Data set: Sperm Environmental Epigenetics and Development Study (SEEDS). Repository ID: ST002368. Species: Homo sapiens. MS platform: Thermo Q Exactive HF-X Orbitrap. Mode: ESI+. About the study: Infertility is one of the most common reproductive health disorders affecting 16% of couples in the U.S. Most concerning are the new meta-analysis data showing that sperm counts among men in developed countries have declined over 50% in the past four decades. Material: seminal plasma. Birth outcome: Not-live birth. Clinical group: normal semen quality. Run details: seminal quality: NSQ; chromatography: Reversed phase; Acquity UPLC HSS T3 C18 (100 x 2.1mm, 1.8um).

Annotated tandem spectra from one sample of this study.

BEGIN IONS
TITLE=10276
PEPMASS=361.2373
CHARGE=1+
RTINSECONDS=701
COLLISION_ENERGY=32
81.0701 38 C6H9+
91.0543 23 C7H7+
93.0698 24 C7H9+
95.0857 22 C7H11+
99.0802 22 C6H11O+
105.0702 22 C8H9+
107.0489 22 C7H7O+
107.0858 17 C8H11+
119.0851 31 C9H11+
129.0701 21 C10H9+
131.0852 26 C10H11+
133.0656 23 C9H9O+
133.1008 22 C10H13+
137.0957 37 C9H13O+
143.0859 23 C11H11+
145.1013 23 C11H13+
149.0961 20 C10H13O+
159.0812 17 C11H11O+
171.0813 27 C12H11O+
171.1170 17 C13H15+
173.0970 26 C12H13O+
213.1275 73 C15H17O+
227.1419 19
231.1370 40
307.2058 32 C22H27O+
325.2165 100 C22H29O2+
343.2266 97 C22H31O3+
361.2416 47 C22H33O4+ precursor
END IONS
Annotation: Ion formula C22H33O4+; adduct and structure open.

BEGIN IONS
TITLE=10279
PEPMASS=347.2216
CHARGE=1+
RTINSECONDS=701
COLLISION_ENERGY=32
81.0701 29 C6H9+
85.0288 25 C4H5O2+
95.0858 33 C7H11+
169.1028 22
211.1487 23 C16H19+
266.9857 23
269.1893 39 C19H25O+
271.1622 21
279.1772 38
297.1842 100 C20H25O2+
305.8599 28
315.1948 66 C20H27O3+
315.8489 41
329.2116 92 C21H29O3+
333.8583 32
END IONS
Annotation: Ion formula C21H31O4+; adduct and structure open.
Structure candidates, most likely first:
- Florxenilide C, COC12CCC(O)C(C)(CCC3C(=CC=CC(C)(C)O)COC(=O)C31)C2 as [M+H-H2O]+: 5%
- Brabetaicicene S, COCC1(O)CCC2C1=CC1(C)C(=C(C(C)C)C(=O)C1O)CC(O)C2C as [M+H-H2O]+: 4%
- COC(=O)C1CCC2C3CCC4CC(=O)CCC4(C)C3CC(=O)C12C as [M+H]+: 3%
- not listed: 88%

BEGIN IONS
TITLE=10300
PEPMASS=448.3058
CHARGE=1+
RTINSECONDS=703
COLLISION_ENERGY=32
67.9725 1
81.0698 2 C6H9+
86.0963 1 C5H12N+
106.0644 2 C7H8N+
107.0732 3 C7H9N+•
119.0734 4 C8H9N+•
124.9846 1
132.0819 2
162.1278 1 C11H16N+
165.0785 5 C9H11NO2+•
176.1431 4 C12H18N+
192.1028 1 C11H14NO2+
208.1337 3 C12H18NO2+
220.1329 2 C13H18NO2+
221.1417 4 C13H19NO2+•
222.1475 5
233.1445 1
246.1525 1
302.2121 7 C19H28NO2+
322.2442 1
348.2174 23 C20H30NO4+
402.3015 3 C25H40NO3+
417.1932 2
430.2877 2
448.3061 100 C26H42NO5+ precursor
END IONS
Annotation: Ion formula C26H42NO5+; adduct and structure open.

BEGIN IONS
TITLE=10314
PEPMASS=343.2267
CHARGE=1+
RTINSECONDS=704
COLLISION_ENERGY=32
79.0541 12 C6H7+
81.0700 26 C6H9+
91.0542 13 C7H7+
93.0701 11 C7H9+
95.0856 18 C7H11+
105.0698 13 C8H9+
107.0494 11 C7H7O+
107.0855 12 C8H11+
117.0701 10 C9H9+
119.0854 12 C9H11+
129.0704 11 C10H9+
133.0652 12 C9H9O+
133.1013 13
137.0959 19
145.0650 14 C10H9O+
145.1016 14 C11H13+
147.0802 12 C10H11O+
159.0803 12 C11H11O+
171.0807 14 C12H11O+
171.1173 12 C13H15+
173.0961 12 C12H13O+
185.1335 10
201.1265 16
213.1271 39 C15H17O+
231.1395 18
307.2064 25 C22H27O+
325.2161 76 C22H29O2+
343.2284 100 C22H31O3+ precursor
END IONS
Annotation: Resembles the [M+H]+ spectrum of a known compound (CCCCC=CC=CC1=C(C=CCCCCC(=O)O)CCC1=O, m/z 317.2111); the precursor differs by +C2H2. So [M+H]+ of C22H30O3. The scaffold is a hypothesis. Possibly an in-source product of 10276.

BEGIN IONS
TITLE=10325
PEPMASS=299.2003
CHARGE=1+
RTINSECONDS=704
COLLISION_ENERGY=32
81.0695 5 C6H9+
84.9599 4
93.0698 5 C7H9+
95.0856 5 C7H11+
105.0704 5 C8H9+
117.0700 7 C9H9+
129.0703 5 C10H9+
131.0858 5 C10H11+
133.0651 5 C9H9O+
143.0856 5 C11H11+
145.0651 8 C10H9O+
147.0808 5 C10H11O+
157.1016 4 C12H13+
159.0811 15 C11H11O+
169.1012 7 C13H13+
171.1166 6 C13H15+
183.1171 6 C14H15+
201.1284 11 C14H17O+
203.1441 7 C14H19O+
215.1423 21 C15H19O+
239.1824 5
263.1798 5 C20H23+
281.0513 6
281.1902 20 C20H25O+
283.0429 6
285.0233 6
285.8623 5
299.2012 100 C20H27O2+ precursor
END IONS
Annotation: Ion formula C20H27O2+; adduct and structure open.
Structure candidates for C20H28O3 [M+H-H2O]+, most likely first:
- 15-deoxy-PGJ2, CCCCCC=CC=C1C(=O)C=CC1CC=CCCCC(=O)O: 21%
- 15-deoxy-Delta(12,14)-prostaglandin A2, CCCCCC=CC=C1C=CC(=O)C1CC=CCCCC(=O)O: 4%
- not listed: 75%

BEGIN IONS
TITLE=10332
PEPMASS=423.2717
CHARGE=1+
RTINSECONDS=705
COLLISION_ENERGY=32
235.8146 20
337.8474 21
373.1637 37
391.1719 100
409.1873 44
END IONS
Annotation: Not annotated.

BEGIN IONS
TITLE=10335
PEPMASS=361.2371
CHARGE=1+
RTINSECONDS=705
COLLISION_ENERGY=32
69.0706 11 C5H9+
79.0544 12 C6H7+
81.0698 23 C6H9+
91.0544 10 C7H7+
93.0699 23 C7H9+
95.0858 14 C7H11+
99.0803 15 C6H11O+
105.0706 12 C8H9+
107.0849 15 C8H11+
117.0698 13 C9H9+
119.0857 28 C9H11+
129.0706 17 C10H9+
131.0859 19 C10H11+
133.1017 11 C10H13+
135.0797 13 C9H11O+
137.0971 17 C9H13O+
145.1005 11 C11H13+
159.1174 13 C12H15+
185.1317 13 C14H17+
195.1171 10 C15H15+
197.1355 10
201.1285 16 C14H17O+
213.1265 21
227.1473 13
231.1386 12 C15H19O2+
307.2059 21 C22H27O+
325.2168 100 C22H29O2+
343.2262 73 C22H31O3+
END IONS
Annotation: Ion formula C22H33O4+; adduct and structure open.

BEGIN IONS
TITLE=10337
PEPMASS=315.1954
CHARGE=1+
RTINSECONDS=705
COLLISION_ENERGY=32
69.0701 4 C5H9+
81.0703 5 C6H9+
105.0694 5 C8H9+
131.0867 5
143.0865 4 C11H11+
147.0812 5 C10H11O+
157.1025 8
159.0814 8 C11H11O+
159.1166 5 C12H15+
169.1009 5 C13H13+
171.1176 6 C13H15+
181.1031 6
183.1187 7
185.0968 10 C13H13O+
187.1138 5
195.1180 5
199.1130 7
201.1280 8 C14H17O+
213.1283 10 C15H17O+
217.1239 8
231.1383 10 C15H19O2+
269.1929 5
279.1745 11 C20H23O+
283.1396 5
297.1849 39 C20H25O2+
301.0621 11
301.1498 5
315.1962 100 C20H27O3+ precursor
END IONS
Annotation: Ion formula C20H27O3+; adduct and structure open.
Structure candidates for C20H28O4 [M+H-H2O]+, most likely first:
- PGB3 (LMFA03010141), CCC=CCC(O)C=CC1=C(CC=CCCCC(=O)O)C(=O)CC1: 15%
- not listed: 85%

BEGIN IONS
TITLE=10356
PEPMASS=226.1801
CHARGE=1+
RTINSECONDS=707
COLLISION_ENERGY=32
55.0543 5 C4H7+
57.0697 5 C4H9+
69.0699 8 C5H9+
79.0546 5 C6H7+
81.0700 14 C6H9+
83.0854 13 C6H11+
84.9599 20
93.0691 7 C7H9+
95.0856 14 C7H11+
97.0649 5 C6H9O+
97.1013 8 C7H13+
100.0745 4
107.0858 10 C8H11+
111.0803 6 C7H11O+
114.0917 4 C6H12NO+
121.1016 9 C9H13+
124.1103 4
163.1477 22 C12H19+
166.9291 6
173.1326 8 C13H17+
180.1749 40 C12H22N+
181.1584 11 C12H21O+
183.9314 6
198.1847 12 C12H24NO+
201.9426 7
208.1698 10 C13H22NO+
212.9472 16
226.1807 100 C13H24NO2+ precursor
END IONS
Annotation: Ion formula C13H24NO2+; adduct and structure open. May be an in-source fragment.

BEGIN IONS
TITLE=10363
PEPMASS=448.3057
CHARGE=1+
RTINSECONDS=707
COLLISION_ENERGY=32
106.0657 2 C7H8N+
107.0731 4 C7H9N+•
112.0683 1
119.0735 4 C8H9N+•
132.0802 2 C9H10N+
146.0972 1 C10H12N+
162.1274 1 C11H16N+
165.0781 7 C9H11NO2+•
174.1299 2
176.1433 6 C12H18N+
208.1329 2 C12H18NO2+
219.1632 2
220.1323 3
221.1407 5
222.1491 6 C13H20NO2+
233.1417 3 C14H19NO2+•
234.1494 1 C14H20NO2+
246.1505 1
249.1071 1
276.2340 2
302.2105 9
322.2362 1
330.2136 1
334.2033 1
348.2174 24 C20H30NO4+
402.3024 3
430.2938 2
448.3063 100 C26H42NO5+ precursor
END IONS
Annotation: Ion formula C26H42NO5+; adduct and structure open.

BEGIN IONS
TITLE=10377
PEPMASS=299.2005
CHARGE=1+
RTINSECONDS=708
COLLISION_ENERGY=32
79.0544 3 C6H7+
81.0699 5 C6H9+
91.0546 4 C7H7+
93.0700 5 C7H9+
95.0857 3 C7H11+
105.0702 4 C8H9+
117.0700 5 C9H9+
119.0856 3 C9H11+
129.0700 7 C10H9+
131.0856 6 C10H11+
133.1010 3 C10H13+
143.0859 9 C11H11+
145.1014 6 C11H13+
155.0853 3 C12H11+
157.1013 9 C12H13+
159.1167 4 C12H15+
169.1012 6 C13H13+
171.1167 16 C13H15+
183.1171 7 C14H15+
185.1326 7 C14H17+
187.1125 4 C13H15O+
197.1321 3 C15H17+
201.1275 8 C14H17O+
239.1822 5
263.1801 6 C20H23+
271.2093 3
281.1901 16 C20H25O+
299.2007 100 C20H27O2+ precursor
END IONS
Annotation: Ion formula C20H27O2+; adduct and structure open.

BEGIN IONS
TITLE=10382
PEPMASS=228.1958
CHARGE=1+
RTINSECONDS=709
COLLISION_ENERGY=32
55.0547 17 C4H7+
67.0544 27 C5H7+
69.0699 19 C5H9+
71.0494 14 C4H7O+
81.0700 43 C6H9+
83.0856 45 C6H11+
93.0698 13 C7H9+
95.0857 100 C7H11+
97.1013 32 C7H13+
109.1013 69 C8H13+
111.0807 14 C7H11O+
119.0857 15 C9H11+
133.1014 25 C10H13+
137.0962 10
147.1168 11 C11H15+
149.1331 10 C11H17+
151.1490 14 C11H19+
167.9177 10
168.9252 77
175.1484 93 C13H19+
182.9410 10
183.9114 13
185.9278 50
186.9357 42
193.1592 50 C13H21O+
203.9386 77
211.1700 17 C13H23O2+
213.9598 18
END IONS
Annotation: Ion formula C13H26NO2+; adduct and structure open.

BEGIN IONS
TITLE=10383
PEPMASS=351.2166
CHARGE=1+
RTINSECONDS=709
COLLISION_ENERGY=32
69.0697 4 C5H9+
81.0700 7 C6H9+
83.0854 10 C6H11+
93.0698 11 C7H9+
99.0802 6 C6H11O+
111.0804 12 C7H11O+
129.0916 8 C7H13O2+
169.1033 3
171.1185 3
185.0979 5
187.1124 5 C13H15O+
191.1083 4
201.1289 5
202.8741 8
205.1250 8
213.1263 3
217.1209 6
218.8693 10
220.8853 8
231.1389 4 C15H19O2+
279.1753 6 C20H23O+
297.1846 12 C20H25O2+
304.9423 8
315.1959 32 C20H27O3+
322.9620 10
333.2060 40 C20H29O4+
336.9372 4
351.2157 100 C20H31O5+ precursor
END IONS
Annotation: Ion formula C20H31O5+; adduct and structure open.

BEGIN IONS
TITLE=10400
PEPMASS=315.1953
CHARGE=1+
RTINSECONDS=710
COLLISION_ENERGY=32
69.0703 6 C5H9+
81.0702 4 C6H9+
91.0549 4 C7H7+
93.0701 4 C7H9+
129.0707 5 C10H9+
143.0865 7 C11H11+
145.1012 6 C11H13+
155.0869 6
157.1021 9 C12H13+
159.0815 7 C11H11O+
171.1173 5 C13H15+
173.0968 5 C12H13O+
175.1116 4 C12H15O+
181.1023 5 C14H13+
185.0981 11
187.1127 4 C13H15O+
195.1176 5 C15H15+
199.1129 9
201.1283 9 C14H17O+
203.1071 5 C13H15O2+
213.1276 7 C15H17O+
217.1234 9 C14H17O2+
231.1404 8
257.1579 4
279.1737 13 C20H23O+
297.1850 37 C20H25O2+
301.0635 9
315.1969 100 C20H27O3+ precursor
END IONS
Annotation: Ion formula C20H27O3+; adduct and structure open.
Structure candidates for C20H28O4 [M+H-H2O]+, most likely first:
- PGB3 (LMFA03010141), CCC=CCC(O)C=CC1=C(CC=CCCCC(=O)O)C(=O)CC1: 15%
- not listed: 85%

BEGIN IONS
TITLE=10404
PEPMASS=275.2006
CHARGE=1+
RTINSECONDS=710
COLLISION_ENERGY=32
67.0543 4 C5H7+
69.0704 3 C5H9+
79.0543 3 C6H7+
81.0701 5 C6H9+
84.9597 4
91.0542 9 C7H7+
93.0701 5 C7H9+
95.0859 4 C7H11+
105.0701 9 C8H9+
107.0858 3 C8H11+
117.0705 4 C9H9+
119.0855 11 C9H11+
121.1015 5 C9H13+
131.0858 10 C10H11+
133.1016 13 C10H13+
145.1015 12 C11H13+
147.1171 20 C11H15+
157.1013 2 C12H13+
159.1172 7 C12H15+
161.1341 5
169.1008 3
173.1335 4 C13H17+
183.1175 3
187.1128 3 C13H15O+
215.1796 8 C16H23+
239.1783 5
257.1913 7
275.2021 100 C18H27O2+ precursor
END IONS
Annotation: Ion formula C18H27O2+; adduct and structure open.

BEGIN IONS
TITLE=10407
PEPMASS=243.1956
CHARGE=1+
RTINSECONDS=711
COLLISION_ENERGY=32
55.0545 19 C4H7+
67.0545 26 C5H7+
69.0702 18 C5H9+
81.0700 39 C6H9+
83.0855 37 C6H11+
93.0702 12 C7H9+
95.0856 100 C7H11+
97.0647 9 C6H9O+
97.1011 28 C7H13+
107.0855 9 C8H11+
109.1013 68 C8H13+
111.0807 10 C7H11O+
119.0850 16 C9H11+
121.1009 7 C9H13+
123.1169 10 C9H15+
133.1009 21 C10H13+
135.1170 8
137.0963 9
147.1165 13 C11H15+
149.1329 9 C11H17+
151.1488 14 C11H19+
175.1480 75 C13H19+
184.9128 7
193.1586 35 C13H21O+
211.0638 7
211.1677 11
220.8839 13
229.0764 28
END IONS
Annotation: Ion formula C14H27O3+; adduct and structure open.

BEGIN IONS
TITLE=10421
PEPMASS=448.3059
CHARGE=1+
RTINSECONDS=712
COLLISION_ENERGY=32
81.0700 1 C6H9+
106.0649 1 C7H8N+
107.0729 2
112.0685 1
119.0722 4 C8H9N+•
120.0806 1 C8H10N+
132.0806 2 C9H10N+
138.0910 2 C8H12NO+
146.0965 2 C10H12N+
165.0787 6 C9H11NO2+•
174.1283 1 C12H16N+
176.1431 5 C12H18N+
184.0959 5
208.1332 2 C12H18NO2+
219.1614 1
220.1336 3 C13H18NO2+
221.1413 4
222.1488 5 C13H20NO2+
233.1405 2
263.2026 1
302.2115 7 C19H28NO2+
322.2361 1
334.2018 1 C19H28NO4+
348.2173 23 C20H30NO4+
384.2888 1 C25H38NO2+
402.3039 2
430.2973 4
448.3063 100 C26H42NO5+ precursor
END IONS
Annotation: Ion formula C26H42NO5+; adduct and structure open.

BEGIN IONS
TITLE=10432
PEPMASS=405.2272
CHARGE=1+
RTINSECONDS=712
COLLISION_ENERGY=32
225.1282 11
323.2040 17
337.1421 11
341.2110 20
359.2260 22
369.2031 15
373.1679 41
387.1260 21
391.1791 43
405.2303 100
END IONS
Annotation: Unassigned.

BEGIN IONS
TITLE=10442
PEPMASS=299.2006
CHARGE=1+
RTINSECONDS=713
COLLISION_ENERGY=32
81.0700 4 C6H9+
91.0542 3 C7H7+
93.0697 3 C7H9+
95.0855 5 C7H11+
105.0705 4 C8H9+
117.0696 3 C9H9+
129.0698 6 C10H9+
131.0858 8 C10H11+
133.1009 4 C10H13+
143.0854 7 C11H11+
145.1016 5 C11H13+
157.1015 8 C12H13+
159.1166 5 C12H15+
169.1010 6 C13H13+
171.1171 12 C13H15+
183.1173 7 C14H15+
185.1327 6 C14H17+
187.1115 3 C13H15O+
197.1324 5 C15H17+
201.1295 5
225.1270 3 C16H17O+
237.1643 3 C18H21+
239.1833 6
253.1946 3 C19H25+
263.1803 6 C20H23+
281.1898 16 C20H25O+
285.1560 5
299.2002 100 C20H27O2+ precursor
END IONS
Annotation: Ion formula C20H27O2+; adduct and structure open.

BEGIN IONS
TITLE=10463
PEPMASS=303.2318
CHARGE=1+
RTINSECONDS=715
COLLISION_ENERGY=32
67.0548 4 C5H7+
81.0701 5 C6H9+
91.0546 7 C7H7+
93.0693 5 C7H9+
95.0857 4 C7H11+
105.0701 12 C8H9+
117.0710 3
119.0855 11 C9H11+
131.0865 8 C10H11+
133.1014 11 C10H13+
145.1029 5
147.1176 7 C11H15+
159.1170 6 C12H15+
161.1354 3
173.1340 4
175.1477 4 C13H19+
187.1486 5 C14H19+
189.1646 5 C14H21+
201.1678 3
207.0587 3
216.8752 3
218.8904 3
233.1517 4
270.9155 5
285.1838 3
288.9314 9
289.0929 4
303.2334 100 C20H31O2+ precursor
END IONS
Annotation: Ion formula C20H31O2+; adduct and structure open.
